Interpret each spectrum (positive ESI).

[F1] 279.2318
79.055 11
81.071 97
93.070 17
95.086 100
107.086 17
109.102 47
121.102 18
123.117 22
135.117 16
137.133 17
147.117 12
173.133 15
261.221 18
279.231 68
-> C18H30O2, seen as [M+H]+: FA 18:3. The chain is known only by its carbons and double bonds. Class: fatty acid. Retention time: 7.5 min.
Peak formulas, by exact mass: 79.055 = C6H7+; 81.071 = C6H9+; 93.070 = C7H9+; 95.086 = C7H11+; 107.086 = C8H11+; 109.102 = C8H13+; 121.102 = C9H13+; 123.117 = C9H15+; 135.117 = C10H15+; 137.133 = C10H17+; 147.117 = C11H15+; 261.221 = C18H29O+ loss of H2O; 279.231 = C18H31O2+ precursor

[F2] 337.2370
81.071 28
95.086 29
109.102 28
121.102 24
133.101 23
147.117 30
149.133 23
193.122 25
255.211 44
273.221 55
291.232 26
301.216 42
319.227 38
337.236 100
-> Unknown. Retention time: 7.2 min.

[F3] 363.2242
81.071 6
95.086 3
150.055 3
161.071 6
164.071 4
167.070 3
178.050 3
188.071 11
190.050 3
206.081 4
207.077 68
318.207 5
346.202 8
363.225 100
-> Unassigned. Retention time: 7.0 min.

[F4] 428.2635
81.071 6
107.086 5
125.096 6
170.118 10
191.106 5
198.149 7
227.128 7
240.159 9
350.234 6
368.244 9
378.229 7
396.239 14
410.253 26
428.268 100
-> Unknown. Retention time: 7.0 min.

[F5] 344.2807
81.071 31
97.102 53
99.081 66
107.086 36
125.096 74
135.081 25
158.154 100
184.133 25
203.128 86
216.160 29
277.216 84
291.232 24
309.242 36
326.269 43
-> Ion formula C19H38NO4+; adduct and structure open. Likely class: Fatty Acyls. Retention time: 6.9 min.
Peak formulas, by exact mass: 81.071 = C6H9+; 97.102 = C7H13+; 99.081 = C6H11O+; 107.086 = C8H11+; 125.096 = C8H13O+; 135.081 = C9H11O+; 158.154 = C9H20NO+; 184.133 = C10H18NO2+; 203.128 = C10H19O4+; 216.160 = C11H22NO3+; 277.216 = C18H29O2+ loss of CH9NO2; 291.232 = C19H31O2+ loss of 2 H2O + NH3; 309.242 = C19H33O3+ loss of H2O + NH3; 326.269 = C19H36NO3+ loss of H2O

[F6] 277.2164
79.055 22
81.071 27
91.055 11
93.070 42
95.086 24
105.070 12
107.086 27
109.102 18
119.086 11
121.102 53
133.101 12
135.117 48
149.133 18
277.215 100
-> Ion formula C18H29O2+; adduct and structure open. Retention time: 7.0 min.
Peak formulas, by exact mass: 79.055 = C6H7+; 81.071 = C6H9+; 91.055 = C7H7+; 93.070 = C7H9+; 95.086 = C7H11+; 105.070 = C8H9+; 107.086 = C8H11+; 109.102 = C8H13+; 119.086 = C9H11+; 121.102 = C9H13+; 133.101 = C10H13+; 135.117 = C10H15+; 149.133 = C11H17+; 277.215 = C18H29O2+ precursor

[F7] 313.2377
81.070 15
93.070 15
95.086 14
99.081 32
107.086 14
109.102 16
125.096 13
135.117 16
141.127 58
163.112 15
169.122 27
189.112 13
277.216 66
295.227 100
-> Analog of FA 18:2;O; mass difference +15.9949, +O. Likely C18H32O4, observed as [M+H]+. Most simply an extra oxygen (hydroxylated or oxidized form), position undetermined. Treat the relationship as a lead only. Retention time: 7.1 min.
Peak formulas, by exact mass: 81.070 = C6H9+; 93.070 = C7H9+; 95.086 = C7H11+; 99.081 = C6H11O+; 107.086 = C8H11+; 109.102 = C8H13+; 125.096 = C8H13O+; 135.117 = C10H15+; 163.112 = C11H15O+; 169.122 = C10H17O2+; 277.216 = C18H29O2+ loss of 2 H2O; 295.227 = C18H31O3+ loss of H2O

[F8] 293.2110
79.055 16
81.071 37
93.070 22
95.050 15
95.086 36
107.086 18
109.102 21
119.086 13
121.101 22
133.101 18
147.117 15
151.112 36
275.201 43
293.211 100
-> Ion formula C18H29O3+; adduct and structure open. Retention time: 7.3 min.
Peak formulas, by exact mass: 79.055 = C6H7+; 81.071 = C6H9+; 93.070 = C7H9+; 95.050 = C6H7O+; 95.086 = C7H11+; 107.086 = C8H11+; 109.102 = C8H13+; 119.086 = C9H11+; 121.101 = C9H13+; 133.101 = C10H13+; 147.117 = C11H15+; 151.112 = C10H15O+; 275.201 = C18H27O2+ loss of H2O; 293.211 = C18H29O3+ precursor

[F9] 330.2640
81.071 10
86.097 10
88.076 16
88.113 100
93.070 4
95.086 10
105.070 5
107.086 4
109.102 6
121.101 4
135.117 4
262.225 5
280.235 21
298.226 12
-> Ion formula C18H36NO4+; adduct and structure open. Retention time: 7.4 min.
Peak formulas, by exact mass: 81.071 = C6H9+; 93.070 = C7H9+; 95.086 = C7H11+; 105.070 = C8H9+; 109.102 = C8H13+

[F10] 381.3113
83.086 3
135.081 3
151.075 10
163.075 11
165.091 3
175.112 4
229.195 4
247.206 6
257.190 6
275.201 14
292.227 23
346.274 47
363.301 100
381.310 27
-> Ion formula C22H41N2O3+; adduct and structure open. Retention time: 7.1 min.
Peak formulas, by exact mass: 151.075 = C9H11O2+; 163.075 = C10H11O2+; 175.112 = C12H15O+; 247.206 = C17H27O+; 292.227 = C18H30NO2+ loss of C4H11NO; 346.274 = C22H36NO2+ loss of H2O + NH3; 363.301 = C22H39N2O2+ loss of H2O; 381.310 = C22H41N2O3+ precursor

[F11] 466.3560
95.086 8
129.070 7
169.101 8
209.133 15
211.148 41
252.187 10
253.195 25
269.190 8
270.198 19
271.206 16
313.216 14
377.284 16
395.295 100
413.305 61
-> Ion C27H48NO5+, likely [M+NH4]+ of C27H44O5; structure open. Likely class: Steroids and steroid derivatives. Retention time: 7.1 min.
Candidates for C27H44O5 [M+NH4]+, with the chance of each: 7beta,12alpha-Dihydroxy-3-oxo-5beta-cholestan-26-oic acid, CC(CCCC(C)C1CCC2C3C(O)CC4CC(=O)CCC4(C)C3CC(O)C12C)C(=O)O: 9%; CC(C)CC1(O)CC(C)C2C1C(=O)C1C3C(O)C(O)C4CC(O)CCC4(C)C3CCC12C: 4%; something else: 87%
Peak formulas, by exact mass: 95.086 = C7H11+; 129.070 = C10H9+; 169.101 = C13H13+; 209.133 = C16H17+; 211.148 = C16H19+; 253.195 = C19H25+; 377.284 = C27H37O+ loss of H11NO4; 395.295 = C27H39O2+ loss of H9NO3; 413.305 = C27H41O3+ loss of 2 H2O + NH3

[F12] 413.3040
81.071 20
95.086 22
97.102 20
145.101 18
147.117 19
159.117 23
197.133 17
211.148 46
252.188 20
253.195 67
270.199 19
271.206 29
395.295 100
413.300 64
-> Not annotated. Retention time: 7.0 min.

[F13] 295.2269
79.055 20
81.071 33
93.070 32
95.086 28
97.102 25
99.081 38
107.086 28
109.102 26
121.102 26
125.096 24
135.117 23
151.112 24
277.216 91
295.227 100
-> Ion formula C18H31O3+; adduct and structure open. Retention time: 7.2 min.
Peak formulas, by exact mass: 79.055 = C6H7+; 81.071 = C6H9+; 93.070 = C7H9+; 95.086 = C7H11+; 97.102 = C7H13+; 99.081 = C6H11O+; 107.086 = C8H11+; 109.102 = C8H13+; 121.102 = C9H13+; 125.096 = C8H13O+; 135.117 = C10H15+; 151.112 = C10H15O+; 277.216 = C18H29O2+ loss of H2O; 295.227 = C18H31O3+ precursor

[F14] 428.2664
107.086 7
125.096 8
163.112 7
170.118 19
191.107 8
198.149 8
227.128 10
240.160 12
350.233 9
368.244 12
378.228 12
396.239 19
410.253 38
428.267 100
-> Ion formula C22H38NO7+; adduct and structure open. Retention time: 7.0 min.
Peak formulas, by exact mass: 107.086 = C8H11+; 125.096 = C8H13O+; 163.112 = C11H15O+; 170.118 = C9H16NO2+; 191.107 = C12H15O2+; 198.149 = C11H20NO2+; 227.128 = C12H19O4+; 240.160 = C13H22NO3+; 350.233 = C20H32NO4+ loss of C2H6O3; 368.244 = C20H34NO5+ loss of C2H4O2; 378.228 = C21H32NO5+ loss of CH6O2; 396.239 = C21H34NO6+ loss of CH4O; 410.253 = C22H36NO6+ loss of H2O; 428.267 = C22H38NO7+ precursor

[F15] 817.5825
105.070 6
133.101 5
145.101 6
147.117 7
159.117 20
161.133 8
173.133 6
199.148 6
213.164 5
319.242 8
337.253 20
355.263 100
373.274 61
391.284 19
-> Ion formula C48H81O10+; adduct and structure open. Likely class: Steroids and steroid derivatives. Retention time: 6.9 min.
Candidates for C24H40O5 [2M+H]+, with the chance of each: Muricholic acid, CC(CCC(=O)O)C1CCC2C3C(O)C(O)C4CC(O)CCC4(C)C3CCC12C: 30%; something else: 70%
Peak formulas, by exact mass: 105.070 = C8H9+; 133.101 = C10H13+; 145.101 = C11H13+; 147.117 = C11H15+; 159.117 = C12H15+; 161.133 = C12H17+; 173.133 = C13H17+; 199.148 = C15H19+; 213.164 = C16H21+; 319.242 = C24H31+; 337.253 = C24H33O+; 355.263 = C24H35O2+; 373.274 = C24H37O3+; 391.284 = C24H39O4+

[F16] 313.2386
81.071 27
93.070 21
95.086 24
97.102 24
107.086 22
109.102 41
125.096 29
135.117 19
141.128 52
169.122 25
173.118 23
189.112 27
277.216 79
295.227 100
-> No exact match. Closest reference: FA 18:2;O3 ([M+H-H2O]+ 311.2217), shifted by +2.0157 (+H2). That gives C18H33O4+. The link is tentative. Retention time: 7.0 min.
Peak formulas, by exact mass: 81.071 = C6H9+; 93.070 = C7H9+; 95.086 = C7H11+; 97.102 = C7H13+; 107.086 = C8H11+; 109.102 = C8H13+; 125.096 = C8H13O+; 135.117 = C10H15+; 277.216 = C18H29O2+ loss of 2 H2O; 295.227 = C18H31O3+ loss of H2O

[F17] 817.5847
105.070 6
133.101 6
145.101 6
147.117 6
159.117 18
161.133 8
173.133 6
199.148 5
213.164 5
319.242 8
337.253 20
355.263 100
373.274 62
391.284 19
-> Ion formula C48H81O10+; adduct and structure open. Likely class: Steroids and steroid derivatives. Retention time: 6.9 min.
Candidates for C24H40O5 [2M+H]+, with the chance of each: Muricholic acid, CC(CCC(=O)O)C1CCC2C3C(O)C(O)C4CC(O)CCC4(C)C3CCC12C: 30%; something else: 70%
Peak formulas, by exact mass: 105.070 = C8H9+; 133.101 = C10H13+; 145.101 = C11H13+; 147.117 = C11H15+; 159.117 = C12H15+; 161.133 = C12H17+; 173.133 = C13H17+; 199.148 = C15H19+; 213.164 = C16H21+; 319.242 = C24H31+; 337.253 = C24H33O+; 355.263 = C24H35O2+; 373.274 = C24H37O3+; 391.284 = C24H39O4+

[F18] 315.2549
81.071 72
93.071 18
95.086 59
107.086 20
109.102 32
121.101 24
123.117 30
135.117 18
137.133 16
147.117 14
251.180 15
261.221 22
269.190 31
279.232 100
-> Ion C18H35O4+, likely [M+H]+ of C18H34O4; structure open. Retention time: 6.8 min.
Candidates for C18H34O4 [M+H]+, with the chance of each: 18-hydroxy-(9,10)-epoxy-octadecanoate, O=C(O)CCCCCCCC1OC1CCCCCCCCO: 10%; something else: 90%
Peak formulas, by exact mass: 81.071 = C6H9+; 93.071 = C7H9+; 95.086 = C7H11+; 107.086 = C8H11+; 109.102 = C8H13+; 121.101 = C9H13+; 123.117 = C9H15+; 135.117 = C10H15+; 137.133 = C10H17+; 147.117 = C11H15+; 261.221 = C18H29O+ loss of 3 H2O; 279.232 = C18H31O2+ loss of 2 H2O

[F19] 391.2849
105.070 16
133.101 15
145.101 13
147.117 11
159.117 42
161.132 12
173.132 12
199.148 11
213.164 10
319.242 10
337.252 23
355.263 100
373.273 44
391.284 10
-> Ion formula C24H39O4+; adduct and structure open. Likely class: Steroids and steroid derivatives. Retention time: 6.9 min.
Peak formulas, by exact mass: 105.070 = C8H9+; 133.101 = C10H13+; 145.101 = C11H13+; 147.117 = C11H15+; 159.117 = C12H15+; 161.132 = C12H17+; 173.132 = C13H17+; 199.148 = C15H19+; 213.164 = C16H21+; 319.242 = C24H31+ loss of H8O4; 337.252 = C24H33O+ loss of 3 H2O; 355.263 = C24H35O2+ loss of 2 H2O; 373.273 = C24H37O3+ loss of H2O; 391.284 = C24H39O4+ precursor

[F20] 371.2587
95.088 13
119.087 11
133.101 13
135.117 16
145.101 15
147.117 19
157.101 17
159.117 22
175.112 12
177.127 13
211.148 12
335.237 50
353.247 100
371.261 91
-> Ion formula C24H35O3+; adduct and structure open. Likely class: Steroids and steroid derivatives. Retention time: 7.2 min.
Peak formulas, by exact mass: 133.101 = C10H13+; 135.117 = C10H15+; 145.101 = C11H13+; 147.117 = C11H15+; 157.101 = C12H13+; 159.117 = C12H15+; 175.112 = C12H15O+; 177.127 = C12H17O+; 211.148 = C16H19+; 335.237 = C24H31O+ loss of 2 H2O; 353.247 = C24H33O2+ loss of H2O; 371.261 = C24H35O3+ precursor

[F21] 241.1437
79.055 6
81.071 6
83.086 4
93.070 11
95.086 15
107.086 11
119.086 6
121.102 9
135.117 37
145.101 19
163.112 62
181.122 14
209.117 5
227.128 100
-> Ion C13H21O4+, likely [M+H]+ of C13H20O4; structure open. Retention time: 7.1 min.
Peak formulas, by exact mass: 79.055 = C6H7+; 81.071 = C6H9+; 93.070 = C7H9+; 95.086 = C7H11+; 107.086 = C8H11+; 119.086 = C9H11+; 121.102 = C9H13+; 135.117 = C10H15+; 145.101 = C11H13+ loss of C2H8O4; 163.112 = C11H15O+ loss of C2H6O3; 181.122 = C11H17O2+ loss of C2H4O2; 209.117 = C12H17O3+ loss of CH4O; 227.128 = C12H19O4+ loss of CH2

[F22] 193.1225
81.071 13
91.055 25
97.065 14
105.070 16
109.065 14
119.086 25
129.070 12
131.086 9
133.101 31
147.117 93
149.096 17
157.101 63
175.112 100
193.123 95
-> Ion formula C12H17O2+; adduct and structure open. Retention time: 7.4 min.
Peak formulas, by exact mass: 81.071 = C6H9+; 91.055 = C7H7+; 97.065 = C6H9O+ loss of C6H8O; 105.070 = C8H9+ loss of C4H8O2; 109.065 = C7H9O+ loss of C5H8O; 119.086 = C9H11+ loss of C3H6O2; 129.070 = C10H9+ loss of C2H8O2; 131.086 = C10H11+ loss of C2H6O2; 133.101 = C10H13+ loss of C2H4O2; 147.117 = C11H15+ loss of CH2O2; 149.096 = C10H13O+ loss of C2H4O; 157.101 = C12H13+ loss of 2 H2O; 175.112 = C12H15O+ loss of H2O; 193.123 = C12H17O2+ precursor

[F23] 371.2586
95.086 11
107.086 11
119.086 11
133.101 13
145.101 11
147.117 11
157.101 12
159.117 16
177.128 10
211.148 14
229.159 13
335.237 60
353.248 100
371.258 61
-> Ion formula C24H35O3+; adduct and structure open. Likely class: Steroids and steroid derivatives. Retention time: 7.1 min.
Peak formulas, by exact mass: 95.086 = C7H11+; 107.086 = C8H11+; 119.086 = C9H11+; 133.101 = C10H13+; 145.101 = C11H13+; 147.117 = C11H15+; 157.101 = C12H13+; 159.117 = C12H15+; 177.128 = C12H17O+; 211.148 = C16H19+; 229.159 = C16H21O+; 335.237 = C24H31O+ loss of 2 H2O; 353.248 = C24H33O2+ loss of H2O; 371.258 = C24H35O3+ precursor

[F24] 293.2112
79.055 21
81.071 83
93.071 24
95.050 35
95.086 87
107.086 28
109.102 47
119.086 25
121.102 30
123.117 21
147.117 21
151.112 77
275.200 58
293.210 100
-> Ion formula C18H29O3+; adduct and structure open. Retention time: 7.4 min.
Peak formulas, by exact mass: 79.055 = C6H7+; 81.071 = C6H9+; 93.071 = C7H9+; 95.050 = C6H7O+; 95.086 = C7H11+; 107.086 = C8H11+; 109.102 = C8H13+; 119.086 = C9H11+; 121.102 = C9H13+; 123.117 = C9H15+; 147.117 = C11H15+; 151.112 = C10H15O+; 275.200 = C18H27O2+ loss of H2O; 293.210 = C18H29O3+ precursor

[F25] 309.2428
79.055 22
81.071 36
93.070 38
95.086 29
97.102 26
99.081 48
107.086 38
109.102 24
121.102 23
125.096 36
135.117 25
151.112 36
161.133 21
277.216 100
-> Ion formula C19H33O3+; adduct and structure open. Likely class: Fatty Acyls. Retention time: 7.5 min.
Peak formulas, by exact mass: 79.055 = C6H7+; 81.071 = C6H9+; 93.070 = C7H9+; 95.086 = C7H11+; 97.102 = C7H13+; 99.081 = C6H11O+; 107.086 = C8H11+; 109.102 = C8H13+; 121.102 = C9H13+; 125.096 = C8H13O+; 135.117 = C10H15+; 151.112 = C10H15O+; 161.133 = C12H17+; 277.216 = C18H29O2+ loss of CH4O

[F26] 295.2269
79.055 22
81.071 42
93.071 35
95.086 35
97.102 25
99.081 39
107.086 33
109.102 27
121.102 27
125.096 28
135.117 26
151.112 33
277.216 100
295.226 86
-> Ion formula C18H31O3+; adduct and structure open. Retention time: 7.1 min.
Peak formulas, by exact mass: 79.055 = C6H7+; 81.071 = C6H9+; 93.071 = C7H9+; 95.086 = C7H11+; 97.102 = C7H13+; 99.081 = C6H11O+; 107.086 = C8H11+; 109.102 = C8H13+; 121.102 = C9H13+; 125.096 = C8H13O+; 135.117 = C10H15+; 151.112 = C10H15O+; 277.216 = C18H29O2+ loss of H2O; 295.226 = C18H31O3+ precursor

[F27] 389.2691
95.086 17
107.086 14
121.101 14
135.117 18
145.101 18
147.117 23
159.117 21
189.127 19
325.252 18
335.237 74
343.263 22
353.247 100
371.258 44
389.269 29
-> Ion formula C24H37O4+; adduct and structure open. Likely class: Steroids and steroid derivatives. Retention time: 7.1 min.
Candidates, with the chance of each: CC(CCC(=O)O)C1CCC2C3C(=O)C(O)C4CC(O)CCC4(C)C3CCC12C as [M+H-H2O]+: 30%; 9(11),(5beta)-Cholenic acid-3alpha-ol-12-one, CC(CCC(=O)O)C1CCC2C3CCC4CC(O)CCC4(C)C3=CC(=O)C12C as [M+H]+: 7%; 3beta-Hydroxy-11-oxo-5beta-chol-8-en-24-oic Acid, CC(CCC(=O)O)C1CCC2C3=C(C(=O)CC21C)C1(C)CCC(O)CC1CC3 as [M+H]+: 5%; 3,6-Diketocholanic acid, CC(CCC(=O)O)C1CCC2C3CC(=O)C4CC(=O)CCC4(C)C3CCC12C as [M+H]+: 4%; something else: 54%
Peak formulas, by exact mass: 95.086 = C7H11+; 107.086 = C8H11+; 121.101 = C9H13+; 135.117 = C10H15+; 145.101 = C11H13+; 147.117 = C11H15+; 159.117 = C12H15+; 189.127 = C13H17O+; 325.252 = C23H33O+ loss of CH2O2 + H2O; 335.237 = C24H31O+ loss of 3 H2O; 343.263 = C23H35O2+ loss of CH2O2; 353.247 = C24H33O2+ loss of 2 H2O; 371.258 = C24H35O3+ loss of H2O; 389.269 = C24H37O4+ precursor

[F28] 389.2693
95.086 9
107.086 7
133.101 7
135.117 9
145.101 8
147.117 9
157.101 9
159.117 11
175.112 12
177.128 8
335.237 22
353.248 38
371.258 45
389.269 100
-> Ion formula C24H37O4+; adduct and structure open. Likely class: Steroids and steroid derivatives. Retention time: 7.2 min.
Peak formulas, by exact mass: 95.086 = C7H11+; 107.086 = C8H11+; 133.101 = C10H13+; 135.117 = C10H15+; 145.101 = C11H13+; 147.117 = C11H15+; 157.101 = C12H13+; 159.117 = C12H15+; 175.112 = C12H15O+; 177.128 = C12H17O+; 335.237 = C24H31O+ loss of 3 H2O; 353.248 = C24H33O2+ loss of 2 H2O; 371.258 = C24H35O3+ loss of H2O; 389.269 = C24H37O4+ precursor

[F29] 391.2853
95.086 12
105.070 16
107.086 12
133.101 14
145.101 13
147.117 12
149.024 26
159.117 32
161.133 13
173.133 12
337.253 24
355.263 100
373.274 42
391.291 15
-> Ion C24H39O4+, likely [M+H]+ of C24H38O4; structure open. Likely class: Steroids and steroid derivatives. Retention time: 7.0 min.
Candidates for C24H38O4 [M+H]+, with the chance of each: CC(CCC(=O)O)C1CCC2C3CC(=O)C4CC(O)CCC4(C)C3CCC12C: 9%; 3beta,7beta-Dihydroxychol-5-en-24-oic Acid, CC(CCC(=O)O)C1CCC2C3C(O)C=C4CC(O)CCC4(C)C3CCC12C: 5%; something else: 86%
Peak formulas, by exact mass: 95.086 = C7H11+; 105.070 = C8H9+; 107.086 = C8H11+; 133.101 = C10H13+; 145.101 = C11H13+; 147.117 = C11H15+; 149.024 = C8H5O3+; 159.117 = C12H15+; 161.133 = C12H17+; 173.133 = C13H17+; 337.253 = C24H33O+ loss of 3 H2O; 355.263 = C24H35O2+ loss of 2 H2O; 373.274 = C24H37O3+ loss of H2O

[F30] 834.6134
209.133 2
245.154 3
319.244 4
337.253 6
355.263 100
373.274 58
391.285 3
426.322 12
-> Ion formula C48H84NO10+; adduct and structure open. Retention time: 7.4 min.
Peak formulas, by exact mass: 319.244 = C24H31+; 337.253 = C24H33O+; 355.263 = C24H35O2+; 373.274 = C24H37O3+; 426.322 = C24H44NO5+

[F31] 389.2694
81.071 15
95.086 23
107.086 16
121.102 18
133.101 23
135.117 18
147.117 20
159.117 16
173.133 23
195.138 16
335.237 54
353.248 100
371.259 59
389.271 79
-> Ion formula C24H37O4+; adduct and structure open. Likely class: Steroids and steroid derivatives. Retention time: 7.3 min.
Candidates, with the chance of each: CC(CCC(=O)O)C1CCC2C3C(=O)C(O)C4CC(O)CCC4(C)C3CCC12C as [M+H-H2O]+: 30%; 9(11),(5beta)-Cholenic acid-3alpha-ol-12-one, CC(CCC(=O)O)C1CCC2C3CCC4CC(O)CCC4(C)C3=CC(=O)C12C as [M+H]+: 7%; 3beta-Hydroxy-11-oxo-5beta-chol-8-en-24-oic Acid, CC(CCC(=O)O)C1CCC2C3=C(C(=O)CC21C)C1(C)CCC(O)CC1CC3 as [M+H]+: 5%; 3,6-Diketocholanic acid, CC(CCC(=O)O)C1CCC2C3CC(=O)C4CC(=O)CCC4(C)C3CCC12C as [M+H]+: 4%; something else: 54%
Peak formulas, by exact mass: 81.071 = C6H9+; 95.086 = C7H11+; 107.086 = C8H11+; 121.102 = C9H13+; 133.101 = C10H13+; 135.117 = C10H15+; 147.117 = C11H15+; 159.117 = C12H15+; 173.133 = C13H17+; 195.138 = C12H19O2+; 335.237 = C24H31O+ loss of 3 H2O; 353.248 = C24H33O2+ loss of 2 H2O; 371.259 = C24H35O3+ loss of H2O; 389.271 = C24H37O4+ precursor

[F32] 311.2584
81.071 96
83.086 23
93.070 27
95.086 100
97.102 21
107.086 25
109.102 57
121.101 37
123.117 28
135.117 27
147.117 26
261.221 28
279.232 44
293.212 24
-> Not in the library, but it fragments like FA 18:3 methyl ester offset by +18.0106 = +H2O. That gives C19H35O3+. Reads as water added: a hydrated form, or a less dehydrated ion of the same compound. The link is tentative. Retention time: 7.4 min.
Peak formulas, by exact mass: 81.071 = C6H9+; 83.086 = C6H11+; 93.070 = C7H9+; 95.086 = C7H11+; 97.102 = C7H13+; 107.086 = C8H11+; 109.102 = C8H13+; 121.101 = C9H13+; 123.117 = C9H15+; 135.117 = C10H15+; 147.117 = C11H15+; 261.221 = C18H29O+ loss of CH6O2; 279.232 = C18H31O2+ loss of CH4O

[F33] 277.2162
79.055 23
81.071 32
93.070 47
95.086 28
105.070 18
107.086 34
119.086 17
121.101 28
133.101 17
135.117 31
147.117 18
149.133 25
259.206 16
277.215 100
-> Ion formula C18H29O2+; adduct and structure open. Possibly formed in the source. Retention time: 7.4 min.
Peak formulas, by exact mass: 79.055 = C6H7+; 81.071 = C6H9+; 93.070 = C7H9+; 95.086 = C7H11+; 105.070 = C8H9+; 107.086 = C8H11+; 119.086 = C9H11+; 121.101 = C9H13+; 133.101 = C10H13+; 135.117 = C10H15+; 147.117 = C11H15+; 149.133 = C11H17+; 259.206 = C18H27O+ loss of H2O; 277.215 = C18H29O2+ precursor

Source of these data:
Species: Mus musculus
Mass spectrometer: Q Exactive
Preparation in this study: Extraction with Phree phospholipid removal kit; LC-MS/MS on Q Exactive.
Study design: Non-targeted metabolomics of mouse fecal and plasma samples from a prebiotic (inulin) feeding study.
Sample: material: feces; extract: Phree phospholipid removal kit; treatment: inulin prebiotic
Data set: Plasma and Fecal Samples
